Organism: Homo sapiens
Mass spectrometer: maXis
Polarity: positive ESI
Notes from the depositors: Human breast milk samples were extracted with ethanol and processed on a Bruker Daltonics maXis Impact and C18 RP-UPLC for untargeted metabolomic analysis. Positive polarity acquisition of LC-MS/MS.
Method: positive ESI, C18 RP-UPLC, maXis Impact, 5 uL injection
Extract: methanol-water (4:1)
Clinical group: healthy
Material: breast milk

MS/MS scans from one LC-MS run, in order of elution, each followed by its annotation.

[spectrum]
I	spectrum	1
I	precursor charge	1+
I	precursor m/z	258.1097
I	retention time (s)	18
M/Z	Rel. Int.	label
124.999	999	C2H6O4P+
184.072	669
104.107	359	C5H14NO+ choline
98.984	208	H4O4P+
166.062	109
86.097	108	C5H12N+
143.009	66
185.075	38
258.109	36	C8H21NO6P+ precursor
116.996	36
126.003	33
125.030	30
Annotation: C8H20NO6P, seen as [M+H]+. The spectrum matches Glycero-3-phosphocholine, C[N+](C)(C)CCOP(=O)([O-])OCC(O)CO (MSI level 2). Belongs to Glycerophospholipids.

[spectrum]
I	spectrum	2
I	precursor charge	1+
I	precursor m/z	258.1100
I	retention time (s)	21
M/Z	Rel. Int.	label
124.999	999	C2H6O4P+
184.073	822	C5H15NO4P+ phosphocholine head group
104.107	337	C5H14NO+ choline
98.983	235
86.097	101	C5H12N+
166.059	96
105.112	83
126.005	66
258.111	64	C8H21NO6P+ precursor
185.076	54
143.010	39
Annotation: Glycero-3-phosphocholine, C8H20NO6P, [M+H]+, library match (level 2). SMILES C[N+](C)(C)CCOP(=O)([O-])OCC(O)CO. Class: Glycerophospholipids.

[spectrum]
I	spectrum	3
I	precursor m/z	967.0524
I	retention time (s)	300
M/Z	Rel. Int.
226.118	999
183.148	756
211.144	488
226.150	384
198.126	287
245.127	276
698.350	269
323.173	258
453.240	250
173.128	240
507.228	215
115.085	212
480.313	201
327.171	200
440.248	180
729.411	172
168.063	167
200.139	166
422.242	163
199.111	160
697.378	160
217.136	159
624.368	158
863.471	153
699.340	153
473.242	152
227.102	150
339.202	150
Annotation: No annotation.

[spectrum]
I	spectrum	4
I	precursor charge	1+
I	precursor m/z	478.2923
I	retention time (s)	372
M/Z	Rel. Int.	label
337.272	999	C21H37O3+
338.280	222	C17H41NO3P+
95.086	156	C7H11+
306.274	136
109.100	109
121.099	107
281.112	97
263.236	91	C18H31O+
283.142	70
136.919	69
237.037	69
339.002	69
263.971	68
309.131	68
128.965	66
119.085	65	C9H11+
327.204	63
138.138	63
189.949	63
371.184	63
207.179	62
209.038	59
335.152	58
268.974	57
421.927	57
322.244	55
303.148	55
153.132	53
Annotation: Lipid: LPE 18:2 (C23H44NO7P, [M+H]+).

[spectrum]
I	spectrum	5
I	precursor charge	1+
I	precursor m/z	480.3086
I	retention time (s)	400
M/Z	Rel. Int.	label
339.289	999	C21H39O3+
308.292	221
340.294	162
155.012	80
341.294	74
125.098	68
97.106	61
135.115	54
153.128	47	C10H17O+
98.990	43
354.132	43
339.346	42
335.189	42
220.936	41
149.129	39
309.290	38
301.326	36
371.138	36
390.911	36
360.143	35
337.991	35
152.149	35
280.937	33
298.971	32
393.967	32
251.897	32
136.917	32
395.132	31
Annotation: Fragments are those of a lysophosphatidylethanolamine. Mass fits LPE 18:1, C23H46NO7P, as [M+H]+. Double-bond position and branching are not determined.

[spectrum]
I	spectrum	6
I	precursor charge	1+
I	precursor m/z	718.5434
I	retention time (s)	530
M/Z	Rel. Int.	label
577.520	999	C37H69O4+
184.073	433	C5H15NO4P+
578.525	392
579.529	180
337.106	112
247.241	103	C18H31+
389.275	80
313.274	78	C19H37O3+
151.154	76
183.171	74
314.298	73
493.429	72
682.124	69
95.086	63	C7H11+
506.347	62
121.100	61
165.167	59
193.075	59
135.117	58	C10H15+
239.235	58
390.660	58
601.526	58
261.032	57
715.588	57
263.119	56
339.295	56
237.218	54
241.015	54
Annotation: Ion formula C39H77NO8P+; adduct and structure open. Class: Glycerophospholipids.

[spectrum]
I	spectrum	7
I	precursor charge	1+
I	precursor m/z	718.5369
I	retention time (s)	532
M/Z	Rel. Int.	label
577.519	999	C37H69O4+
578.526	496	C33H73NO4P+
184.074	364	C5H15NO4P+
716.595	119
339.292	109	C24H37N+•
579.527	90
98.985	74	H4O4P+
137.132	73	C10H17+
111.119	70
519.262	70
265.258	65
186.948	61
651.409	61
681.161	61
380.247	59
355.192	58	C22H27O4+
209.192	57
718.543	57	C39H77NO8P+ precursor
185.073	56
163.016	56	C5H8O4P+
269.932	55
151.150	53
247.241	53	C18H31+
596.704	53
619.406	53
715.556	53
240.257	52
575.512	51
Annotation: Ion formula C39H77NO8P+; adduct and structure open. Class: Glycerophospholipids.

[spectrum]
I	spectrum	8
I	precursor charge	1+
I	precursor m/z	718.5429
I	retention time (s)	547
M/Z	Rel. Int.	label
577.519	999	C37H69O4+
575.506	637	C37H67O4+
184.074	416	C5H15NO4P+
578.521	258
576.510	249
265.251	143	C18H33O+
313.271	140
579.530	110
282.282	102
137.130	98
239.235	97
161.132	70	C12H17+
715.572	58
140.151	57
118.092	57
314.282	56
439.377	53	C27H51O4+
135.119	51
319.214	51
716.584	51
111.081	48	C7H11O+
108.090	48
167.039	45
504.311	43
155.181	42
447.288	42	C23H44O6P+
247.242	41	C18H31+
175.132	39
Annotation: Ion formula C39H77NO8P+; adduct and structure open. Class: Glycerophospholipids.

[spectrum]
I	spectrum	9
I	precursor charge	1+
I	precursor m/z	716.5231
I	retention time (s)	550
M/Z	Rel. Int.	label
575.507	999
577.521	871	C37H69O4+
576.511	331
109.103	158
578.524	158
337.274	148	C21H37O3+
184.076	142	C12H10NO+
239.236	106
313.272	106	C19H37O3+
123.119	104
111.117	68	C8H15+
85.104	64
338.279	61
577.623	60
282.282	59
265.260	58
713.453	56
107.086	54	C8H11+
215.167	52
175.128	52
97.101	51	C7H13+
226.989	50
714.571	50
99.079	49	C6H11O+
283.290	47
99.046	46
222.084	46
250.107	45	C13H16NO4+
Annotation: Ion formula C39H75NO8P+; adduct and structure open.

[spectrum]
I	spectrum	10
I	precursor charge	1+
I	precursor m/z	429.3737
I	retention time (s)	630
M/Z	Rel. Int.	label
165.091	999	C10H13O2+
205.121	239
191.106	205	C12H15O2+
163.111	181	C11H15O+
177.090	173
429.374	133	C29H49O2+ precursor
219.138	132	C14H19O2+
233.154	100	C15H21O2+
166.094	84
149.097	73	C10H13O+
137.097	69
201.131	66
206.124	51
164.084	48
187.115	47
139.076	41	C8H11O2+
175.112	41	C12H15O+
95.087	40
203.144	35
135.077	34
275.203	32
151.072	31
164.114	31
289.214	31
178.092	30
401.345	30
Annotation: Ion formula C29H49O2+; adduct and structure open. Class: Prenol lipids.
Chance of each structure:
Cc1c(C)c2c(c(C)c1O)C=CC(C)(CCCC(C)CCCC(C)CCCC(C)C)O2 as [M+H]+ (0.12)
Tocopherylquinone, CC1=C(C)C(=O)C(CCC(C)(O)CCCC(C)CCCC(C)CCCC(C)C)=C(C)C1=O as [M+H-H2O]+ (0.09)
Cc1c(C)c2c(c(C)c1O)CCC(C)(CCCC(C)CCCC(C)CCCC(C)(C)O)O2 as [M+H-H2O]+ (0.04)
13-hydroxy-alpha-tocopherol, Cc1c(C)c2c(c(C)c1O)CCC(C)(CCCC(C)CCCC(C)CCCC(C)CO)O2 as [M+H-H2O]+ (0.03)
other (0.72)
